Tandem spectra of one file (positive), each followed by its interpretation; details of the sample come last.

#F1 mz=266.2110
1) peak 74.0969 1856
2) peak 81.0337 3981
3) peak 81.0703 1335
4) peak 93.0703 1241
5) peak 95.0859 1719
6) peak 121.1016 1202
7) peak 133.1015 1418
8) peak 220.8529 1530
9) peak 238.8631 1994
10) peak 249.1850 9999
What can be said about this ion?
Peaks explained: 249.1850 C16H25O2+, 133.1015 C10H13+, 95.0859 C7H11+, 93.0703 C7H9+, 81.0703 C6H9+, 81.0337 C5H5O+. Composition C16H28NO2+; not identified further. (p = 0.99). It comes off at 3.2 min.

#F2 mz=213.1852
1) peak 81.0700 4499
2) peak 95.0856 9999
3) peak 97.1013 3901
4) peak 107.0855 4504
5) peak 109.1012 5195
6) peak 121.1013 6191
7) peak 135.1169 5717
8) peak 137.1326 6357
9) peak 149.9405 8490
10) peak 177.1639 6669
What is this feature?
Assigned ions: 177.1639 C13H21+, 95.0856 C7H11+. C13H25O2+; most likely C13H24O2 as [M+H]+. No structure assigned. (p = 0.97). It comes off at 3.7 min.

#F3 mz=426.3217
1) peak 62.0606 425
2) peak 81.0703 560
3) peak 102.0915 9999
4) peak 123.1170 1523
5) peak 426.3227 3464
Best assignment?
Assigned ions: 123.1170 C9H15+, 102.0915 C5H12NO+, 81.0703 C6H9+, 62.0606 C2H8NO+. Ion formula probably C24H44NO5+. (p = 0.81). It comes off at 3.5 min.

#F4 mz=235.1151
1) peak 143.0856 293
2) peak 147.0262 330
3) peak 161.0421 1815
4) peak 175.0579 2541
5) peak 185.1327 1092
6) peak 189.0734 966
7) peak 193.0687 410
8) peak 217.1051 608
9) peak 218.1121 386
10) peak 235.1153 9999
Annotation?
Fragments: 217.1051 C14H17S+, 193.0687 C11H13OS+, 189.0734 C12H13S+, 185.1327 C14H17+, 175.0579 C11H11S+, 161.0421 C10H9S+. Composition C14H19OS+; not identified further. (p = 0.99). It comes off at 3.3 min.

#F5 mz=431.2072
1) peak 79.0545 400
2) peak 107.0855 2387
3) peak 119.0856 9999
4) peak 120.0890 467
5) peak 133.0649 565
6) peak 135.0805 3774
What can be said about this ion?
Main product ions: 135.0805 C9H11O+, 133.0649 C9H9O+, 119.0856 C9H11+, 107.0855 C8H11+, 79.0545 C6H7+. Composition C24H31O7+; not identified further. (p = 0.98). It comes off at 3.1 min.

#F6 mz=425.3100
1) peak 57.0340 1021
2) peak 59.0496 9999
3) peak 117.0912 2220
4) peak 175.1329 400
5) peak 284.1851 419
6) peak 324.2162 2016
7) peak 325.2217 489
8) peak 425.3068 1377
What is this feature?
Peaks explained: 117.0912 C6H13O2+, 59.0496 C3H7O+, 57.0340 C3H5O+. Best structure, with high confidence: PPG (7), CC(O)COC(C)COC(C)COC(C)COC(C)COC(C)COC(C)CO (C21H44O8, [M+H]+). Likely class: Organooxygen compounds. (p = 0.94). It comes off at 3.0 min.
Chance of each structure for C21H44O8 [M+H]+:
- PPG (7), CC(O)COC(C)COC(C)COC(C)COC(C)COC(C)COC(C)CO: 0.94
- other: 0.06

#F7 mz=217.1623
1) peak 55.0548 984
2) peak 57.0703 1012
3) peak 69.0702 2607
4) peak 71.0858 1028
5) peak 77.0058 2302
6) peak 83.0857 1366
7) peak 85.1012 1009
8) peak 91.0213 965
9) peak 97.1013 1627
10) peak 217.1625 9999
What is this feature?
Main product ions: 97.1013 C7H13+, 83.0857 C6H11+, 77.0058 C2H5OS+, 69.0702 C5H9+. C12H25OS+; most likely C12H24OS as [M+H]+. No structure assigned. (p = 0.93). It comes off at 3.6 min.
Chance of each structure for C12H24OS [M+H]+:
- CCCCCCCCCCCC=S=O (in silico): 0.10
- other: 0.90

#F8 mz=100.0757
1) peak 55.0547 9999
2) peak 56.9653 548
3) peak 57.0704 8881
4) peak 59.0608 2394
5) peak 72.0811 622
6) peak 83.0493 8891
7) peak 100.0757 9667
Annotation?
Fragment formulas: 83.0493 C5H7O+, 55.0547 C4H7+. Composition C5H10NO+; not identified further. (p = 1.00). It comes off at 2.5 min.

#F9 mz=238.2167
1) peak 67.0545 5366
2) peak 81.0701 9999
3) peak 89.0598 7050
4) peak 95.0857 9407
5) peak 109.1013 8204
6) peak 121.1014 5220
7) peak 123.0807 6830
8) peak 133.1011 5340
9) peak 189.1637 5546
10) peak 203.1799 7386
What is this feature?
Assigned ions: 203.1799 C15H23+, 189.1637 C14H21+, 123.0807 C8H11O+, 109.1013 C8H13+, 95.0857 C7H11+, 81.0701 C6H9+. Composition C15H28NO+; not identified further. (p = 0.94). It comes off at 3.4 min.

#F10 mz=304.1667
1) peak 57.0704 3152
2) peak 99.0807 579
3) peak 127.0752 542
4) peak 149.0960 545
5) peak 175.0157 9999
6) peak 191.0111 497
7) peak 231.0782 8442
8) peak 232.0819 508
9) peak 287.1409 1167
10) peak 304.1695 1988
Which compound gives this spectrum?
Peaks explained: 287.1409 C14H24O4P+, 231.0782 C10H16O4P+, 175.0157 C6H8O4P+, 149.0960 C10H13O+, 99.0807 C6H11O+, 57.0704 C4H9+. C14H27NO4P+; most likely C14H23O4P as [M+NH4]+. No structure assigned. (p = 0.95). It comes off at 3.1 min.
Chance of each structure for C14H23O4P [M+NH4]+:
- dibutyl phenyl phosphate, CCCCOP(=O)(OCCCC)Oc1ccccc1: 0.10
- (2,4-ditert-butylphenyl) dihydrogen phosphate, CC(C)(C)c1ccc(OP(=O)(O)O)c(C(C)(C)C)c1: 0.09
- (3,5-ditert-butylphenyl) dihydrogen phosphate, CC(C)(C)c1cc(OP(=O)(O)O)cc(C(C)(C)C)c1: 0.05
- other: 0.76

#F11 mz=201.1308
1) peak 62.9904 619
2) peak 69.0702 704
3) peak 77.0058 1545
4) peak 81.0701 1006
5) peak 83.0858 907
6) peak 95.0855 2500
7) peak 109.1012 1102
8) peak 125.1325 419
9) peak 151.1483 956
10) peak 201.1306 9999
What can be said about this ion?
Fragment formulas: 109.1012 C8H13+, 95.0855 C7H11+, 77.0058 C2H5OS+. Composition C11H21OS+; not identified further. (p = 0.99). It comes off at 3.1 min.

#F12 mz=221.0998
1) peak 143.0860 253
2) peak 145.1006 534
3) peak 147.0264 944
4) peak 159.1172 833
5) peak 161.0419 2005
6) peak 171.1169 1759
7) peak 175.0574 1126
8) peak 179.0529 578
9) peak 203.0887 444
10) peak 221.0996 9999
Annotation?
Assigned ions: 171.1169 C13H15+, 161.0419 C10H9S+. Composition C13H17OS+; not identified further. (p = 1.00). It comes off at 3.0 min.

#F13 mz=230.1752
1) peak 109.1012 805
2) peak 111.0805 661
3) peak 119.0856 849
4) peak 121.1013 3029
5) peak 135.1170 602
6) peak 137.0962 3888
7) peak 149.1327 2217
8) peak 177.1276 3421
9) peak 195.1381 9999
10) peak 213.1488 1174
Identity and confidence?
Peaks explained: 213.1488 C12H21O3+, 195.1381 C12H19O2+, 177.1276 C12H17O+, 149.1327 C11H17+, 137.0962 C9H13O+, 121.1013 C9H13+. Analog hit: 2-((1S)-1-Hydroxypentyl)-4-methoxy-2,3-dihydropyran-6-one | CCCCC(O)C1CC(OC)=CC(=O)O1 | [M+NH4]+ | delta -1.9793 | +CH2 -O. (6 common, 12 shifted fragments) Formula C12H20O3, [M+NH4]+. The formula is firmer than the structure. It comes off at 2.8 min.

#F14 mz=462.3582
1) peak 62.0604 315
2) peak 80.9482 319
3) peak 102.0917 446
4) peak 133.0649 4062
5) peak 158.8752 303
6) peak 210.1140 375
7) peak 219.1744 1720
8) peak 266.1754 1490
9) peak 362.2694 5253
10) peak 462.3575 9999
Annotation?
Fragment formulas: 362.2694 C22H36NO3+, 266.1754 C15H24NO3+, 219.1744 C15H23O+, 133.0649 C9H9O+, 102.0917 C5H12NO+, 62.0604 C2H8NO+. C28H48NO4+; most likely C28H47NO4 as [M+H]+. No structure assigned. (p = 0.94). It comes off at 3.6 min.
Chance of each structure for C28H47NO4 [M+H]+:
- CC(C)(C)c1cc(CCC(=O)OCCN2C(C)(C)CC(O)CC2(C)C)cc(C(C)(C)C)c1O (in silico): 0.18
- CC(C)(C)c1cc(CCC(=O)OC2CC(C)(C)N(CCO)C(C)(C)C2)cc(C(C)(C)C)c1O: 0.06
- CCCCc1cc(CCC(=O)OCCN2C(C)(C)CC(O)CC2(C)C)cc(CCCC)c1O: 0.05
- other: 0.71

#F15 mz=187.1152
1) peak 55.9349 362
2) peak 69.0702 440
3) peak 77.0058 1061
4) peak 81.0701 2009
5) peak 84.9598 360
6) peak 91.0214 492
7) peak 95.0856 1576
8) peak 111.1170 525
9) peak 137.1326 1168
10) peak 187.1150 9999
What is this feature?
Fragment formulas: 137.1326 C10H17+, 111.1170 C8H15+, 95.0856 C7H11+, 91.0214 C3H7OS+, 81.0701 C6H9+, 77.0058 C2H5OS+. Composition C10H19OS+; not identified further. (p = 0.99). It comes off at 2.7 min.

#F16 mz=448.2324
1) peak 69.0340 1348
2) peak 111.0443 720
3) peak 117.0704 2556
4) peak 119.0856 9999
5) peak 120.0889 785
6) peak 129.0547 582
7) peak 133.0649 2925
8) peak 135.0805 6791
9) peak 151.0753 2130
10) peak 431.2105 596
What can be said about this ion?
Assigned ions: 135.0805 C9H11O+, 119.0856 C9H11+. Ion formula probably C24H34NO7+. (p = 0.68). It comes off at 3.2 min.

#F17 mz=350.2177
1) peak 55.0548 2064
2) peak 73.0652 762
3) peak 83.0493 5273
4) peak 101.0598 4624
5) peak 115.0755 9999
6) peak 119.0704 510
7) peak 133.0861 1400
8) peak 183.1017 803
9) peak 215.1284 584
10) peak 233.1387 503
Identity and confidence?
Fragments: 115.0755 C6H11O2+, 83.0493 C5H7O+. C16H32NO7+; most likely C16H28O7 as [M+NH4]+. No structure assigned. (p = 0.99). It comes off at 3.5 min.

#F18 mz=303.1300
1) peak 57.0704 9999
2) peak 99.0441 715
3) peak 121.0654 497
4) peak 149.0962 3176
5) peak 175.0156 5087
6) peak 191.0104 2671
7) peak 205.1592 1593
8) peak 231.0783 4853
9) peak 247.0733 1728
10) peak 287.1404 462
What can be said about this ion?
No annotation. It comes off at 3.1 min.

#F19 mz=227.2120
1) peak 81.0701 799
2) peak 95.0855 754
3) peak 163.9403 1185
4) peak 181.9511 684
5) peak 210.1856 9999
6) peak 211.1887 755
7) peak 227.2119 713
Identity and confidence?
Assigned ions: 210.1856 C13H24NO+, 95.0855 C7H11+, 81.0701 C6H9+. Composition C13H27N2O+; not identified further. (p = 0.95). It comes off at 2.6 min.

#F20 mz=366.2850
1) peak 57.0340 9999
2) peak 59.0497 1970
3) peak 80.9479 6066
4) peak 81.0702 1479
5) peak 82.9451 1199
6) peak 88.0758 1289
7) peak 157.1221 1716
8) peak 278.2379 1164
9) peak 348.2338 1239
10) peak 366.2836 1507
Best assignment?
Assigned ions: 157.1221 C9H17O2+, 88.0758 C4H10NO+, 81.0702 C6H9+, 59.0497 C3H7O+, 57.0340 C3H5O+. Composition C18H40NO6+; not identified further. (p = 0.92). It comes off at 3.5 min.
Chance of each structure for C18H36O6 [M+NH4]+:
- Lauryl glucoside, CCCCCCCCCCCCOC1OC(CO)C(O)C(O)C1O: 0.16
- other: 0.84

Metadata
Source given for the study: environmental samples
Instrument: Q Exactive
Preparation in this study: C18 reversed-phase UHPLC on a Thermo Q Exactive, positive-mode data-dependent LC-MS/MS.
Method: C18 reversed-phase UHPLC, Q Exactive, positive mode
Data set: EMP 500 Metabolomics
Keywords: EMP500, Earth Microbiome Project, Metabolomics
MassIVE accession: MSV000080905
